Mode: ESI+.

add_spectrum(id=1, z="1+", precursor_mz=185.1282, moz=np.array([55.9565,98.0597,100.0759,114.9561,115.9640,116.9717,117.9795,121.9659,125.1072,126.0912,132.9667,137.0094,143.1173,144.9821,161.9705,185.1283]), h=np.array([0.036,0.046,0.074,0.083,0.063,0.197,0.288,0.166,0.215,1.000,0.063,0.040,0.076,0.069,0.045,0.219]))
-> Ion C9H17N2O2+, likely [M+H]+ of C9H16N2O2; structure open. It comes off at 229 s.
Fragment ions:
185.1283 precursor
143.1173 C7H15N2O+ loss of C2H2O
126.0912 C7H12NO+ loss of C2H5NO
125.1072 C7H13N2+ loss of C2H4O2
100.0759 C5H10NO+ loss of C4H7NO
98.0597 C5H8NO+ loss of C4H9NO
Candidates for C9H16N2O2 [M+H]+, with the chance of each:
0.55 N-[3-(2-oxopyrrolidin-1-yl)propyl]acetamide, CC(=O)NCCCN1CCCC1=O
0.45 none of these

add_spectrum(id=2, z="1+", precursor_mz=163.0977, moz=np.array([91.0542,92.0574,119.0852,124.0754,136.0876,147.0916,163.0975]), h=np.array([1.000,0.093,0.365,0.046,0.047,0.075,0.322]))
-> Composition C8H11N4+; not identified further. It comes off at 234 s.
Fragment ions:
163.0975 precursor
136.0876 C7H10N3+ loss of HCN

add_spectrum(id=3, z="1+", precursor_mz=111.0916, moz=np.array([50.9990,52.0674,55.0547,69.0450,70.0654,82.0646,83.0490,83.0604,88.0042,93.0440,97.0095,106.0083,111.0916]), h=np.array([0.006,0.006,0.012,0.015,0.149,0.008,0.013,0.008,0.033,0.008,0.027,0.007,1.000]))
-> Composition C6H11N2+; not identified further. It comes off at 242 s.
Fragment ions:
111.0916 precursor
83.0604 C4H7N2+ loss of C2H4
82.0646 C5H8N+ loss of CH3N
70.0654 C4H8N+ loss of C2H3N
69.0450 C3H5N2+ loss of C3H6
55.0547 C4H7+ loss of C2H4N2

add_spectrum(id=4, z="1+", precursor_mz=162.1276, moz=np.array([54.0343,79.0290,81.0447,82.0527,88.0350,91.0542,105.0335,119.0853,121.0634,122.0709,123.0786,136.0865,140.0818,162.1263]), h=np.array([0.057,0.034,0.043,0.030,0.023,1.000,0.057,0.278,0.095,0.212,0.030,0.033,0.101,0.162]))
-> Composition C11H16N+; not identified further. It comes off at 244 s.
Fragment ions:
162.1263 precursor
119.0853 C9H11+ loss of C2H5N
91.0542 C7H7+ loss of C4H9N
54.0343 C3H4N+

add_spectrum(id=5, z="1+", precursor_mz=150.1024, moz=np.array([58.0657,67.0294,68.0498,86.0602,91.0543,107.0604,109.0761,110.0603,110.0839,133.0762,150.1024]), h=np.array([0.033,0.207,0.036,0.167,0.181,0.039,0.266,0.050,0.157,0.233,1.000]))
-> Composition C8H12N3+; not identified further. It comes off at 258 s.
Fragment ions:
150.1024 precursor
133.0762 C8H9N2+ loss of NH3
109.0761 C6H9N2+ loss of C2H3N
107.0604 C6H7N2+ loss of C2H5N
91.0543 C7H7+ loss of CH5N3
68.0498 C4H6N+ loss of C4H6N2
67.0294 C3H3N2+ loss of C5H9N
58.0657 C3H8N+ loss of C5H4N2

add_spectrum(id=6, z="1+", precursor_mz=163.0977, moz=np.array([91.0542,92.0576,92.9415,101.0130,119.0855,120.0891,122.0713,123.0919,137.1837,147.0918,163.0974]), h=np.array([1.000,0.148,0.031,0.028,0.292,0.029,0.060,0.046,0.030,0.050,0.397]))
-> Composition C8H11N4+; not identified further. It comes off at 264 s.
Fragment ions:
163.0974 precursor
123.0919 C7H11N2+ loss of CN2
122.0713 C6H8N3+ loss of C2H3N

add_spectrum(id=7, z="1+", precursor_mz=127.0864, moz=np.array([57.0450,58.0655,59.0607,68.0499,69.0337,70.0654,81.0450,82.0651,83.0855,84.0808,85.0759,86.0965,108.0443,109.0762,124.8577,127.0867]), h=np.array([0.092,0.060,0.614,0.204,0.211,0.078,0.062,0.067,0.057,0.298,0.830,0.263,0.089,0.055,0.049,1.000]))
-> Composition C6H11N2O+; not identified further. It comes off at 269 s.
Fragment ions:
127.0867 precursor
109.0762 C6H9N2+ loss of H2O
85.0759 C4H9N2+ loss of C2H2O
84.0808 C5H10N+ loss of HNCO
82.0651 C5H8N+ loss of CH3NO
81.0450 C4H5N2+ loss of C2H6O
70.0654 C4H8N+ loss of C2H3NO
69.0337 C4H5O+ loss of C2H6N2
68.0499 C4H6N+ loss of C2H5NO
59.0607 C2H7N2+ loss of C4H4O
58.0655 C3H8N+ loss of C3H3NO
57.0450 C2H5N2+ loss of C4H6O

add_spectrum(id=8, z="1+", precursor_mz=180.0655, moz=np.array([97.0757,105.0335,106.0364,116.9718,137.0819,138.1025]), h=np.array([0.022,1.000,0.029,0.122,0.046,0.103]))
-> Composition C9H10NO3+; not identified further. Class: Benzene and substituted derivatives. It comes off at 279 s.
Fragment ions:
105.0335 C7H5O+ loss of C2H5NO2

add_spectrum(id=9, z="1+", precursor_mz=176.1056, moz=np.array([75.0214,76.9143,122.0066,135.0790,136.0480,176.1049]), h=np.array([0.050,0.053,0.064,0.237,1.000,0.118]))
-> No confident match or formula. It comes off at 306 s.

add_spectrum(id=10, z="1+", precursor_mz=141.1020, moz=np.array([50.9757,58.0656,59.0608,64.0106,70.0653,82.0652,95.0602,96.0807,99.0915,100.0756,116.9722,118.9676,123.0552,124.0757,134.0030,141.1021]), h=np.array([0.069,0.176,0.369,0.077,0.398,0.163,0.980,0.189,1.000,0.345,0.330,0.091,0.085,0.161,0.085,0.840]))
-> Composition C7H13N2O+; not identified further. It comes off at 306 s.
Fragment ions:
141.1021 precursor
124.0757 C7H10NO+ loss of NH3
100.0756 C5H10NO+ loss of C2H3N
99.0915 C5H11N2+ loss of C2H2O
96.0807 C6H10N+ loss of CH3NO
95.0602 C5H7N2+ loss of C2H6O
82.0652 C5H8N+ loss of C2H5NO
70.0653 C4H8N+ loss of C3H5NO
59.0608 C2H7N2+ loss of C5H6O
58.0656 C3H8N+ loss of C4H5NO

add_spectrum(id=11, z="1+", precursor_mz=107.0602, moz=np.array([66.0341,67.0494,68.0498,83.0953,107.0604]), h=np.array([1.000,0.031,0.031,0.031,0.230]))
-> Composition C6H7N2+; not identified further. It comes off at 321 s.
Fragment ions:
107.0604 precursor
66.0341 C4H4N+ loss of C2H3N

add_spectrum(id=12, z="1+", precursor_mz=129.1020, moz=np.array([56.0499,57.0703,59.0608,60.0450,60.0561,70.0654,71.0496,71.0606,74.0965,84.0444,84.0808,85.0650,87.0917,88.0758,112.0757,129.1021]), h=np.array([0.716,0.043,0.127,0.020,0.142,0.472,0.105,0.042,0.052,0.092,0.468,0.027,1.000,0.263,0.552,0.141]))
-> Composition C6H13N2O+; not identified further. It comes off at 332 s.
Fragment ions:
129.1021 precursor
112.0757 C6H10NO+ loss of NH3
88.0758 C4H10NO+ loss of C2H3N
87.0917 C4H11N2+ loss of C2H2O
84.0808 C5H10N+ loss of CH3NO
84.0444 C4H6NO+ loss of C2H7N
74.0965 C4H12N+ loss of C2HNO
71.0606 C3H7N2+ loss of C3H6O
71.0496 C4H7O+ loss of C2H6N2
70.0654 C4H8N+ loss of C2H5NO
59.0608 C2H7N2+ loss of C4H6O
57.0703 C4H9+ loss of C2H4N2O
56.0499 C3H6N+ loss of C3H7NO

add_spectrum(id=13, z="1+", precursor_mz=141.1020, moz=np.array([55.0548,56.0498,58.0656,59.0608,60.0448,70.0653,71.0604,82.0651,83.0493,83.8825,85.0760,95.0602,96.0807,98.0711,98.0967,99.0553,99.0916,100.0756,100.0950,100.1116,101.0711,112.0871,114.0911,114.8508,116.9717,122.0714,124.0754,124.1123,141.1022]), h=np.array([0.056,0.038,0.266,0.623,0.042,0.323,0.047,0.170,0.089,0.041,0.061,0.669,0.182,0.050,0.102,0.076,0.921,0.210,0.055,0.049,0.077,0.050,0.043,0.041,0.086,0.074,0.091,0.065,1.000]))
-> Composition C7H13N2O+; not identified further. It comes off at 342 s.
Fragment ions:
141.1022 precursor
124.0754 C7H10NO+ loss of NH3
114.0911 C6H12NO+ loss of HCN
101.0711 C4H9N2O+ loss of C3H4
100.0756 C5H10NO+ loss of C2H3N
99.0916 C5H11N2+ loss of C2H2O
99.0553 C4H7N2O+ loss of C3H6
98.0967 C6H12N+ loss of HNCO
96.0807 C6H10N+ loss of CH3NO
95.0602 C5H7N2+ loss of C2H6O
85.0760 C4H9N2+ loss of C3H4O
83.0493 C5H7O+ loss of C2H6N2
82.0651 C5H8N+ loss of C2H5NO
71.0604 C3H7N2+ loss of C4H6O
70.0653 C4H8N+ loss of C3H5NO
60.0448 C2H6NO+ loss of C5H7N
59.0608 C2H7N2+ loss of C5H6O
58.0656 C3H8N+ loss of C4H5NO
56.0498 C3H6N+ loss of C4H7NO
55.0548 C4H7+ loss of C3H6N2O

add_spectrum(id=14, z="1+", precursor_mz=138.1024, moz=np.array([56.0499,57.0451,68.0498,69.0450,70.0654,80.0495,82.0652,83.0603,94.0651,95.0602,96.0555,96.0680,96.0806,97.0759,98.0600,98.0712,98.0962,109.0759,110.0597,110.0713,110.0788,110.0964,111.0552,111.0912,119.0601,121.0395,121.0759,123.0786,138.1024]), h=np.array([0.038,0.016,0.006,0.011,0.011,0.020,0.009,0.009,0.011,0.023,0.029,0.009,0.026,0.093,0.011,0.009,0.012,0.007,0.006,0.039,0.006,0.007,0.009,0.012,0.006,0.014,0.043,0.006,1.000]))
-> Composition C7H12N3+; not identified further. It comes off at 344 s.
Fragment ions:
138.1024 precursor
121.0759 C7H9N2+ loss of NH3
111.0912 C6H11N2+ loss of HCN
110.0713 C5H8N3+ loss of C2H4
109.0759 C6H9N2+ loss of CH3N
98.0962 C6H12N+ loss of CN2
98.0712 C4H8N3+ loss of C3H4
97.0759 C5H9N2+ loss of C2H3N
96.0806 C6H10N+ loss of CH2N2
96.0555 C4H6N3+ loss of C3H6
95.0602 C5H7N2+ loss of C2H5N
94.0651 C6H8N+ loss of CH4N2
83.0603 C4H7N2+ loss of C3H5N
82.0652 C5H8N+ loss of C2H4N2
80.0495 C5H6N+ loss of C2H6N2
70.0654 C4H8N+ loss of C3H4N2
69.0450 C3H5N2+ loss of C4H7N
68.0498 C4H6N+ loss of C3H6N2
57.0451 C2H5N2+ loss of C5H7N
56.0499 C3H6N+ loss of C4H6N2

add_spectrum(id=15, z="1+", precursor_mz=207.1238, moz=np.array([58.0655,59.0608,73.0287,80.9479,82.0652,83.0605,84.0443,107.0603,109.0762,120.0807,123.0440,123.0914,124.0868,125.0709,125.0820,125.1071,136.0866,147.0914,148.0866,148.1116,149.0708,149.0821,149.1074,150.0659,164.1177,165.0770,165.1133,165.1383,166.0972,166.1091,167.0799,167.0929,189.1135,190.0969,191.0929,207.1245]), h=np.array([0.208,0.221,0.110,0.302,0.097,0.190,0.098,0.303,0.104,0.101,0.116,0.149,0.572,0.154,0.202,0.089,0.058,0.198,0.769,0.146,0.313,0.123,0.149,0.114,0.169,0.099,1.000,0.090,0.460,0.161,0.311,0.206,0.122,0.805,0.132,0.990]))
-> Composition C10H15N4O+; not identified further. It comes off at 345 s.
Fragment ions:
207.1245 precursor
191.0929 C9H11N4O+ loss of CH4
190.0969 C10H12N3O+ loss of NH3
189.1135 C10H13N4+ loss of H2O
167.0929 C7H11N4O+ loss of C3H4
166.1091 C9H14N2O+•
166.0972 C8H12N3O+ loss of C2H3N
165.1133 C8H13N4+ loss of C2H2O
165.0770 C7H9N4O+ loss of C3H6
164.1177 C9H14N3+ loss of HNCO
150.0659 C7H8N3O+ loss of C3H7N
149.1074 C9H13N2+ loss of CH2N2O
149.0821 C7H9N4+ loss of C3H6O
149.0708 C8H9N2O+ loss of C2H6N2
148.0866 C8H10N3+ loss of C2H5NO
147.0914 C9H11N2+ loss of CH4N2O
136.0866 C7H10N3+ loss of C3H5NO
125.1071 C7H13N2+ loss of C3H2N2O
125.0820 C5H9N4+ loss of C5H6O
125.0709 C6H9N2O+ loss of C4H6N2
124.0868 C6H10N3+ loss of C4H5NO
123.0914 C7H11N2+ loss of C3H4N2O
120.0807 C8H10N+ loss of C2H5N3O
109.0762 C6H9N2+ loss of C4H6N2O
107.0603 C6H7N2+
84.0443 C4H6NO+
83.0605 C4H7N2+
82.0652 C5H8N+
59.0608 C2H7N2+
58.0655 C3H8N+

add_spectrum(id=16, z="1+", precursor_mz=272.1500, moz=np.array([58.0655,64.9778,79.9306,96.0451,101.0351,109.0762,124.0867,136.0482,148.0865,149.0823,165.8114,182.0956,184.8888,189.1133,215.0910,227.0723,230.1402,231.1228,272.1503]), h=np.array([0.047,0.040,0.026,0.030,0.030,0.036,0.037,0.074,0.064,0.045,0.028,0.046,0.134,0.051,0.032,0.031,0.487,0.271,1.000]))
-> Composition C14H18N5O+; not identified further. Another ion of the same compound would help confirm this. It comes off at 346 s.
Fragment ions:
272.1503 precursor
230.1402 C12H16N5+ loss of C2H2O
189.1133 C10H13N4+ loss of C4H5NO
149.0823 C7H9N4+
148.0865 C8H10N3+
124.0867 C6H10N3+
109.0762 C6H9N2+
96.0451 C5H6NO+
58.0655 C3H8N+

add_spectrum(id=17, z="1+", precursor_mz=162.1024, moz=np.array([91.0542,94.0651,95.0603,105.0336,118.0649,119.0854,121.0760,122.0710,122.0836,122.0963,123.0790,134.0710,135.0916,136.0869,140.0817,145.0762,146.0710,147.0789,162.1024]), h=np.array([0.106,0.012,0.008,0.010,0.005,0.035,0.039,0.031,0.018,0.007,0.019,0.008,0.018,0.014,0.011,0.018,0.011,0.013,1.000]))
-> Composition C9H12N3+; not identified further. It comes off at 347 s.
Fragment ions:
162.1024 precursor
147.0789 C8H9N3+•
146.0710 C8H8N3+ loss of CH4
145.0762 C9H9N2+ loss of NH3
136.0869 C7H10N3+ loss of C2H2
135.0916 C8H11N2+ loss of HCN
134.0710 C7H8N3+ loss of C2H4
123.0790 C6H9N3+•
122.0963 C8H12N+ loss of CN2
122.0836 C7H10N2+•
122.0710 C6H8N3+ loss of C3H4
121.0760 C7H9N2+ loss of C2H3N
118.0649 C8H8N+ loss of CH4N2
95.0603 C5H7N2+ loss of C4H5N
94.0651 C6H8N+ loss of C3H4N2
91.0542 C7H7+ loss of C2H5N3

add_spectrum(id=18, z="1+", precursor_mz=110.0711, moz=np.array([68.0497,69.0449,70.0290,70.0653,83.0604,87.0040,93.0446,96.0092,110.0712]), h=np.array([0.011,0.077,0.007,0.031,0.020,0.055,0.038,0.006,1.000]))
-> Composition C5H8N3+; not identified further. It comes off at 347 s.
Fragment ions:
110.0712 precursor
93.0446 C5H5N2+ loss of NH3
83.0604 C4H7N2+ loss of HCN
70.0653 C4H8N+ loss of CN2
69.0449 C3H5N2+ loss of C2H3N
68.0497 C4H6N+ loss of CH2N2

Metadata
MS platform: Q Exactive
Method: C18 RP-UHPLC positive mode, Q Exactive
Run type: blank
Study: SEED Grants - - Urine
Repository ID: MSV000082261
